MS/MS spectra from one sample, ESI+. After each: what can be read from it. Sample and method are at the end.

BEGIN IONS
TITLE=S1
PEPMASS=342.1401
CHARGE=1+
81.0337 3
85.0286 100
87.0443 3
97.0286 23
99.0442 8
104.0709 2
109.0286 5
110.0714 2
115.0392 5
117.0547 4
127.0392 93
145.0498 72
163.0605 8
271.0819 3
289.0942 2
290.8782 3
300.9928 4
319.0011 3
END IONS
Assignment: C12H24NO10+; most likely C12H20O10 as [M+NH4]+. No structure assigned. Estimated probability 1.00. Observed at 51 s.
Annotated peaks: 85.0286 = C4H5O2+; 97.0286 = C5H5O2+; 99.0442 = C5H7O2+; 109.0286 = C6H5O2+; 115.0392 = C5H7O3+; 117.0547 = C5H9O3+; 127.0392 = C6H7O3+; 145.0498 = C6H9O4+; 163.0605 = C6H11O5+
Possible structures for C12H20O10 [M+NH4]+ (probability): bis-fructose 2',1:2,1'-dianhydride, OCC1OC2(COC3(CO2)OC(CO)C(O)C3O)C(O)C1O (0.11); OCC1OC(O)C(O)C(O)C1OC1OC2COC(C2O)C1O (0.10); OCC1OC2OCC3(OCC(O)C(O)C3O)OC2C(O)C1O (0.10); OCC1OC2OC3C(OC(CO)C(O)C3O)OC2C(O)C1O (0.10); OCC1OC2OCC3(OC(CO)C(O)C3O)OC2C(O)C1O (0.09); other (0.50)

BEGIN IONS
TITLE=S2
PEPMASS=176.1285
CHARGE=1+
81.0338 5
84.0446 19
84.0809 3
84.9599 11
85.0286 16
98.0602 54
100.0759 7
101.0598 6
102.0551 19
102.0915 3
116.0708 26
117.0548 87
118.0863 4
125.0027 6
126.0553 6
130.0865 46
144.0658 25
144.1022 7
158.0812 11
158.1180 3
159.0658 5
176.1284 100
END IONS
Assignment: Ion formula C8H18NO3+; adduct and structure open. Estimated probability 0.99. Observed at 54 s.
Annotated peaks: 81.0338 = C5H5O+ (C3H13NO2 lost); 84.0446 = C4H6NO+ (C4H12O2 lost); 85.0286 = C4H5O2+ (C4H13NO lost); 98.0602 = C5H8NO+ (C3H10O2 lost); 100.0759 = C5H10NO+ (C3H8O2 lost); 101.0598 = C5H9O2+ (C3H9NO lost); 102.0551 = C4H8NO2+ (C4H10O lost); 116.0708 = C5H10NO2+ (C3H8O lost); 117.0548 = C5H9O3+ (C3H9N lost); 118.0863 = C5H12NO2+ (C3H6O lost); 130.0865 = C6H12NO2+ (C2H6O lost); 144.1022 = C7H14NO2+ (CH4O lost); 176.1284 = precursor

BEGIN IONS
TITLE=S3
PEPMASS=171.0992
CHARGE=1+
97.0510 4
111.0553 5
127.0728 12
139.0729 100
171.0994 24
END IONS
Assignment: C5H11N6O+; most likely C5H10N6O as [M+H]+. No structure assigned. Estimated probability 1.00. Observed at 54 s.
Possible structures for C5H10N6O [M+H]+ (probability): 2-N-(methoxymethyl)-1,3,5-triazine-2,4,6-triamine, COCNc1nc(N)nc(N)n1 (0.46); other (0.54)

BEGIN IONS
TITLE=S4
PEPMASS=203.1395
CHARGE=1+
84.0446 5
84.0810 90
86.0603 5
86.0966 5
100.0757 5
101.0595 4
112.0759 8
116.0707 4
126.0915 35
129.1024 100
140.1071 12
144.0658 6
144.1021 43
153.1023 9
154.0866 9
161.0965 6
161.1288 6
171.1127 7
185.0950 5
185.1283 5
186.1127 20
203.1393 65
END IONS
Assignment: C9H19N2O3+; most likely C9H18N2O3 as [M+H]+. No structure assigned. Estimated probability 0.87. Observed at 55 s.
Annotated peaks: 84.0446 = C4H6NO+; 84.0810 = C5H10N+; 86.0603 = C4H8NO+; 86.0966 = C5H12N+; 100.0757 = C5H10NO+; 101.0595 = C5H9O2+; 112.0759 = C6H10NO+ (C3H9NO2 lost); 116.0707 = C5H10NO2+ (C4H9NO lost); 126.0915 = C7H12NO+ (C2H7NO2 lost); 129.1024 = C6H13N2O+ (C3H6O2 lost); 140.1071 = C8H14NO+ (CH5NO2 lost); 144.0658 = C6H10NO3+ (C3H9N lost); 144.1021 = C7H14NO2+ (C2H5NO lost); 153.1023 = C8H13N2O+ (CH6O2 lost); 154.0866 = C8H12NO2+ (CH7NO lost); 161.1288 = C7H17N2O2+ (C2H2O lost); 171.1127 = C8H15N2O2+ (CH4O lost); 185.1283 = C9H17N2O2+ (H2O lost); 186.1127 = C9H16NO3+ (NH3 lost); 203.1393 = precursor
Possible structures for C9H18N2O3 [M+H]+ (probability): N(alpha)-acetyl-lysine methyl ester, COC(=O)C(CCCCN)NC(C)=O (0.47); other (0.53)

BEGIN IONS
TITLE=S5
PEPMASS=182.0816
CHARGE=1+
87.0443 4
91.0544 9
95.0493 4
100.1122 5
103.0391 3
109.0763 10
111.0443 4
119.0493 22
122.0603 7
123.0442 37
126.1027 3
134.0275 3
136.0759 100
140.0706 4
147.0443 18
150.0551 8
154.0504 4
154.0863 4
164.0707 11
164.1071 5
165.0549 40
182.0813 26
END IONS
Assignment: Ion formula C9H12NO3+; adduct and structure open. Likely class: Carboxylic acids and derivatives. Estimated probability 1.00. Observed at 58 s.
Annotated peaks: 91.0544 = C7H7+ (C2H5NO3 lost); 111.0443 = C6H7O2+ (C3H5NO lost); 119.0493 = C8H7O+ (CH5NO2 lost); 122.0603 = C7H8NO+ (C2H4O2 lost); 123.0442 = C7H7O2+ (C2H5NO lost); 136.0759 = C8H10NO+ (CH2O2 lost); 147.0443 = C9H7O2+ (H2O + NH3 lost); 150.0551 = C8H8NO2+ (CH4O lost); 164.0707 = C9H10NO2+ (H2O lost); 165.0549 = C9H9O3+ (NH3 lost); 182.0813 = precursor

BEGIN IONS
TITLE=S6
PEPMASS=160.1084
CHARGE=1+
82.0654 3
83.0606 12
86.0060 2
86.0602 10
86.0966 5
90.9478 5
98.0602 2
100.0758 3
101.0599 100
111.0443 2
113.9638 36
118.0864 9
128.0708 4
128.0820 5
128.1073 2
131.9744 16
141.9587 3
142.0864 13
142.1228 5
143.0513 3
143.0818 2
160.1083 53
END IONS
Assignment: C6H14N3O2+; most likely C6H13N3O2 as [M+H]+. No structure assigned. Likely class: Carboxylic acids and derivatives. Estimated probability 0.96. Observed at 59 s.
Annotated peaks: 83.0606 = C4H7N2+ (C2H7NO2 lost); 86.0602 = C4H8NO+ (C2H6N2O lost); 86.0966 = C5H12N+ (CH2N2O2 lost); 101.0599 = C5H9O2+ (CH5N3 lost); 118.0864 = C5H12NO2+ (CH2N2 lost); 128.0820 = C5H10N3O+ (CH4O lost); 160.1083 = precursor
Possible structures for C6H13N3O2 [M+H]+ (probability): Guanidinobutyric acid methyl ester, COC(=O)CCCNC(=N)N (0.36); delta-guanidinovaleric acid, N=C(N)NCCCCC(=O)O (0.07); other (0.57)

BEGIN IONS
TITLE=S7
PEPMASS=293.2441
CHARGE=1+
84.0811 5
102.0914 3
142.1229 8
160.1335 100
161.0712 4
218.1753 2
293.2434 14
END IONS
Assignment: Edetol, CC(O)CN(CCN(CC(C)O)CC(C)O)CC(C)O; C14H32N2O4, [M+H]+. No standard was run. Estimated probability 0.92. Observed at 60 s.
Annotated peaks: 84.0811 = C5H10N+; 142.1229 = C8H16NO+; 160.1335 = C8H18NO2+ (piece *CCN(CC(C)O)CC(C)O); 293.2434 = precursor
Possible structures for C14H32N2O4 [M+H]+ (probability): Edetol, CC(O)CN(CCN(CC(C)O)CC(C)O)CC(C)O (0.92); other (0.08)

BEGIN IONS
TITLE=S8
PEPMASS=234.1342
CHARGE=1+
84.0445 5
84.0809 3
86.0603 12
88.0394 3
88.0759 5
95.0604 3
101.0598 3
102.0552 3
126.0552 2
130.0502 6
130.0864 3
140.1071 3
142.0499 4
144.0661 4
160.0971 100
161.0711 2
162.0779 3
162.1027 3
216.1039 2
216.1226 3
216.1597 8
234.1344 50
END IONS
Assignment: C10H20NO5+; most likely C10H19NO5 as [M+H]+. No structure assigned. Estimated probability 0.98. Observed at 60 s.
Annotated peaks: 84.0445 = C4H6NO+; 86.0603 = C4H8NO+; 88.0759 = C4H10NO+; 130.0502 = C5H8NO3+; 144.0661 = C6H10NO3+ (C4H10O2 lost); 160.0971 = C7H14NO3+ (C3H6O2 lost); 234.1344 = precursor

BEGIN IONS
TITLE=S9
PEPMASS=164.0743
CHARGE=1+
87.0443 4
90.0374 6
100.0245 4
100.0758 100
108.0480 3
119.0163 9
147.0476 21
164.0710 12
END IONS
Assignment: Ion formula C6H14NO2S+; adduct and structure open. Estimated probability 0.99. Observed at 62 s.
Annotated peaks: 87.0443 = C4H7O2+ (C2H7NS lost); 90.0374 = C3H8NS+ (C3H6O2 lost); 100.0758 = C5H10NO+ (CH4OS lost); 119.0163 = C4H7O2S+ (C2H7N lost); 147.0476 = C6H11O2S+ (NH3 lost)

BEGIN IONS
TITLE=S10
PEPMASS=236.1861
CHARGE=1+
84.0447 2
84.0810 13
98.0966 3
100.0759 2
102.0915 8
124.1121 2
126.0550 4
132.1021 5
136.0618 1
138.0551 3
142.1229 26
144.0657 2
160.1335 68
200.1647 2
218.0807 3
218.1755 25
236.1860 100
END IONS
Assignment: C11H26NO4+; most likely C11H25NO4 as [M+H]+. No structure assigned. Estimated probability 0.98. Observed at 62 s.
Annotated peaks: 84.0810 = C5H10N+; 98.0966 = C6H12N+; 102.0915 = C5H12NO+; 132.1021 = C6H14NO2+; 142.1229 = C8H16NO+ (C3H10O3 lost); 160.1335 = C8H18NO2+ (C3H8O2 lost); 218.1755 = C11H24NO3+ (H2O lost); 236.1860 = precursor

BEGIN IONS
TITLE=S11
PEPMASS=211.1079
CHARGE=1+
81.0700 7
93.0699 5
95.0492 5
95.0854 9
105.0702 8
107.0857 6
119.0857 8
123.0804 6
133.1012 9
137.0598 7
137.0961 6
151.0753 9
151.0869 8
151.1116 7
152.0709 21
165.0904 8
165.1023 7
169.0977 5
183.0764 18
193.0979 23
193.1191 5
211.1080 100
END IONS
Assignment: Ion formula C10H15N2O3+; adduct and structure open. Estimated probability 0.99. Observed at 73 s.
Annotated peaks: 81.0700 = C6H9+; 93.0699 = C7H9+; 95.0492 = C6H7O+; 95.0854 = C7H11+; 105.0702 = C8H9+; 107.0857 = C8H11+; 119.0857 = C9H11+ (CH4N2O3 lost); 123.0804 = C8H11O+ (C2H4N2O2 lost); 137.0598 = C8H9O2+ (C2H6N2O lost); 137.0961 = C9H13O+ (CH2N2O2 lost); 151.0753 = C9H11O2+ (CH4N2O lost); 151.0869 = C8H11N2O+ (C2H4O2 lost); 152.0709 = C8H10NO2+ (C2H5NO lost); 165.1023 = C9H13N2O+ (CH2O2 lost); 169.0977 = C8H13N2O2+ (C2H2O lost); 183.0764 = C8H11N2O3+ (C2H4 lost); 193.0979 = C10H13N2O2+ (H2O lost); 211.1080 = precursor

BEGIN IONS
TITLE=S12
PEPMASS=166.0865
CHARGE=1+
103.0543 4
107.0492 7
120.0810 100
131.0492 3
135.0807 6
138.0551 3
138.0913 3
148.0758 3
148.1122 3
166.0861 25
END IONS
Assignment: Ion formula C9H12NO2+; adduct and structure open. Likely class: Carboxylic acids and derivatives. Estimated probability 1.00. Observed at 83 s.
Annotated peaks: 107.0492 = C7H7O+ (C2H5NO lost); 120.0810 = C8H10N+ (CH2O2 lost); 166.0861 = precursor

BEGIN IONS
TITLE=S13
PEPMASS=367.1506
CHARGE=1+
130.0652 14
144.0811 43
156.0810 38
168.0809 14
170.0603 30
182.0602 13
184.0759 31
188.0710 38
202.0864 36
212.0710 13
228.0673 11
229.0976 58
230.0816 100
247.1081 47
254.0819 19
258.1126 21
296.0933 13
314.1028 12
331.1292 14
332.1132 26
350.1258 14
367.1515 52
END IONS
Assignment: Formula only (level 4): C17H22N2O7, [M+H]+. Observed at 96 s.
Annotated peaks: 130.0652 = C9H8N+; 144.0811 = C10H10N+; 156.0810 = C11H10N+; 168.0809 = C12H10N+; 170.0603 = C11H8NO+; 182.0602 = C12H8NO+; 184.0759 = C12H10NO+; 188.0710 = C11H10NO2+; 202.0864 = C12H12NO2+; 229.0976 = C13H13N2O2+; 230.0816 = C13H12NO3+; 247.1081 = C13H15N2O3+; 254.0819 = C15H12NO3+; 258.1126 = C15H16NO3+; 314.1028 = C17H16NO5+ (2 H2O + NH3 lost); 331.1292 = C17H19N2O5+ (2 H2O lost); 332.1132 = C17H18NO6+ (H2O + NH3 lost); 367.1515 = precursor

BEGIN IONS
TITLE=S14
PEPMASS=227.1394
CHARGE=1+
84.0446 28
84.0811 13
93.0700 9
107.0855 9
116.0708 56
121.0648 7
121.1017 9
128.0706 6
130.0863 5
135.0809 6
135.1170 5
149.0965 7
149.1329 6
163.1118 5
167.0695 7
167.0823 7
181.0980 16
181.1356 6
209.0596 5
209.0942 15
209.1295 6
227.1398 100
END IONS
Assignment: C11H19N2O3+; most likely C11H18N2O3 as [M+H]+. No structure assigned. Estimated probability 0.88. Observed at 101 s.
Annotated peaks: 84.0446 = C4H6NO+; 84.0811 = C5H10N+; 93.0700 = C7H9+; 107.0855 = C8H11+; 116.0708 = C5H10NO2+; 121.0648 = C8H9O+; 121.1017 = C9H13+; 128.0706 = C6H10NO2+ (C5H9NO lost); 130.0863 = C6H12NO2+ (C5H7NO lost); 135.0809 = C9H11O+ (C2H8N2O2 lost); 135.1170 = C10H15+ (CH4N2O3 lost); 149.0965 = C10H13O+ (CH6N2O2 lost); 167.0823 = C8H11N2O2+ (C3H8O lost); 181.0980 = C9H13N2O2+ (C2H6O lost); 209.1295 = C11H17N2O2+ (H2O lost); 227.1398 = precursor

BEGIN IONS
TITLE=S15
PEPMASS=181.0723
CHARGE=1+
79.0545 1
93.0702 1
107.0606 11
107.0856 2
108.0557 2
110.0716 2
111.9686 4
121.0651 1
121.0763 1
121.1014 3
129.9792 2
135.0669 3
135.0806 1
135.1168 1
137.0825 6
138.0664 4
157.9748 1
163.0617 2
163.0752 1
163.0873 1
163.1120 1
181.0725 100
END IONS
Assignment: C7H9N4O2+; most likely C7H8N4O2 as [M+H]+. No structure assigned. Estimated probability 0.95. Observed at 106 s.
Annotated peaks: 107.0606 = C6H7N2+ (CH2N2O2 lost); 108.0557 = C5H6N3+ (C2H3NO2 lost); 110.0716 = C5H8N3+ (C2HNO2 lost); 135.0669 = C6H7N4+ (CH2O2 lost); 137.0825 = C6H9N4+ (CO2 lost); 138.0664 = C6H8N3O+ (HNCO lost); 163.0617 = C7H7N4O+ (H2O lost); 181.0725 = precursor

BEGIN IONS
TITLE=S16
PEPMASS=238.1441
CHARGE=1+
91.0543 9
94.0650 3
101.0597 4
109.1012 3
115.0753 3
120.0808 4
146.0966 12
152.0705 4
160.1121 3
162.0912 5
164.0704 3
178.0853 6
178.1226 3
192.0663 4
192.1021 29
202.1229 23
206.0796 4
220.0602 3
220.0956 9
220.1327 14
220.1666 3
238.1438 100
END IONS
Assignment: C13H20NO3+; most likely C13H19NO3 as [M+H]+. No structure assigned. Estimated probability 0.86. Observed at 121 s.
Annotated peaks: 91.0543 = C7H7+; 94.0650 = C6H8N+; 101.0597 = C5H9O2+; 109.1012 = C8H13+; 115.0753 = C6H11O2+; 120.0808 = C8H10N+; 146.0966 = C10H12N+ (C3H8O3 lost); 152.0705 = C8H10NO2+ (C5H10O lost); 160.1121 = C11H14N+ (C2H6O3 lost); 162.0912 = C10H12NO+ (C3H8O2 lost); 164.0704 = C9H10NO2+ (C4H10O lost); 178.1226 = C11H16NO+ (C2H4O2 lost); 192.1021 = C11H14NO2+ (C2H6O lost); 202.1229 = C13H16NO+ (2 H2O lost); 220.1327 = C13H18NO2+ (H2O lost); 238.1438 = precursor

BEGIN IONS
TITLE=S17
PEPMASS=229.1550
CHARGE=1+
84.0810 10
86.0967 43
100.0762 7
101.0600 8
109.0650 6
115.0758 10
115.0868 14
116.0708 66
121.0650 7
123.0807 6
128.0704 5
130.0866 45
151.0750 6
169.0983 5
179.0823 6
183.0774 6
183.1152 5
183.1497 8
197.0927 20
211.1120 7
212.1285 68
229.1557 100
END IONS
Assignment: C11H21N2O3+; most likely C11H20N2O3 as [M+H]+. No structure assigned. Likely class: Carboxylic acids and derivatives. Estimated probability 0.98. Observed at 127 s.
Annotated peaks: 84.0810 = C5H10N+; 86.0967 = C5H12N+; 100.0762 = C5H10NO+; 101.0600 = C5H9O2+; 109.0650 = C7H9O+; 115.0758 = C6H11O2+; 115.0868 = C5H11N2O+; 116.0708 = C5H10NO2+; 121.0650 = C8H9O+; 123.0807 = C8H11O+; 128.0704 = C6H10NO2+; 130.0866 = C6H12NO2+ (C5H9NO lost); 151.0750 = C9H11O2+ (C2H10N2O lost); 169.0983 = C8H13N2O2+ (C3H8O lost); 183.1497 = C10H19N2O+ (CH2O2 lost); 212.1285 = C11H18NO3+ (NH3 lost); 229.1557 = precursor

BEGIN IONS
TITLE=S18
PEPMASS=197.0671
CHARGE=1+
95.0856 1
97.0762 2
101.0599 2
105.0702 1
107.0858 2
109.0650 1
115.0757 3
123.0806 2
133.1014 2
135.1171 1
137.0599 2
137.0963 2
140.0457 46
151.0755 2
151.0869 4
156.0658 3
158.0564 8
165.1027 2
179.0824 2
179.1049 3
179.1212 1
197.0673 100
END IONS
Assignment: C7H9N4O3+; most likely C7H8N4O3 as [M+H]+. No structure assigned. Estimated probability 0.98. Observed at 143 s.
Annotated peaks: 97.0762 = C5H9N2+ (C2N2O3 lost); 101.0599 = C5H9O2+ (C2N4O lost); 140.0457 = C5H6N3O2+ (C2H3NO lost); 158.0564 = C5H8N3O3+ (C2HN lost); 197.0673 = precursor
Possible structures for C7H8N4O3 [M+H]+ (probability): 1,7-dimethyluric acid, Cn1c(=O)[nH]c2[nH]c(=O)n(C)c2c1=O (0.16); other (0.84)

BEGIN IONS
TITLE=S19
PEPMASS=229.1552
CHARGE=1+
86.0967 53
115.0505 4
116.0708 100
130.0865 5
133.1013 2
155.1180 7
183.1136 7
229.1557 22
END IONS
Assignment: C11H21N2O3+; most likely C11H20N2O3 as [M+H]+. No structure assigned. Estimated probability 0.97. Observed at 157 s.
Annotated peaks: 86.0967 = C5H12N+; 115.0505 = C4H7N2O2+; 116.0708 = C5H10NO2+; 130.0865 = C6H12NO2+ (C5H9NO lost); 155.1180 = C8H15N2O+ (C3H6O2 lost); 183.1136 = C9H15N2O2+ (C2H6O lost); 229.1557 = precursor
Possible structures for C11H20N2O3 [M+H]+ (probability): H-Ile-Pro-OH, CCC(C)C(N)C(=O)N1CCCC1C(=O)O (0.18); Leucylproline, CC(C)CC(N)C(=O)N1CCCC1C(=O)O (0.14); other (0.68)

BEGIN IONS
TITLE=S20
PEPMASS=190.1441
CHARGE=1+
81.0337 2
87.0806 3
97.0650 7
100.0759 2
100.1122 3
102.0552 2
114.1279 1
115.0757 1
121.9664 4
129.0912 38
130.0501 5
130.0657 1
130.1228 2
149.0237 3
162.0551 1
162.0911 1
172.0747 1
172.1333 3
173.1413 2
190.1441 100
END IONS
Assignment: Ion formula C9H20NO3+; adduct and structure open. Estimated probability 0.97. Observed at 158 s.
Annotated peaks: 81.0337 = C5H5O+; 87.0806 = C5H11O+; 97.0650 = C6H9O+ (C3H11NO2 lost); 100.0759 = C5H10NO+ (C4H10O2 lost); 100.1122 = C6H14N+ (C3H6O3 lost); 102.0552 = C4H8NO2+ (C5H12O lost); 129.0912 = C7H13O2+ (C2H7NO lost); 130.1228 = C7H16NO+ (C2H4O2 lost); 172.1333 = C9H18NO2+ (H2O lost); 190.1441 = precursor

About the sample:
Source given for the study: environmental samples
Instrument: Q Exactive
Material: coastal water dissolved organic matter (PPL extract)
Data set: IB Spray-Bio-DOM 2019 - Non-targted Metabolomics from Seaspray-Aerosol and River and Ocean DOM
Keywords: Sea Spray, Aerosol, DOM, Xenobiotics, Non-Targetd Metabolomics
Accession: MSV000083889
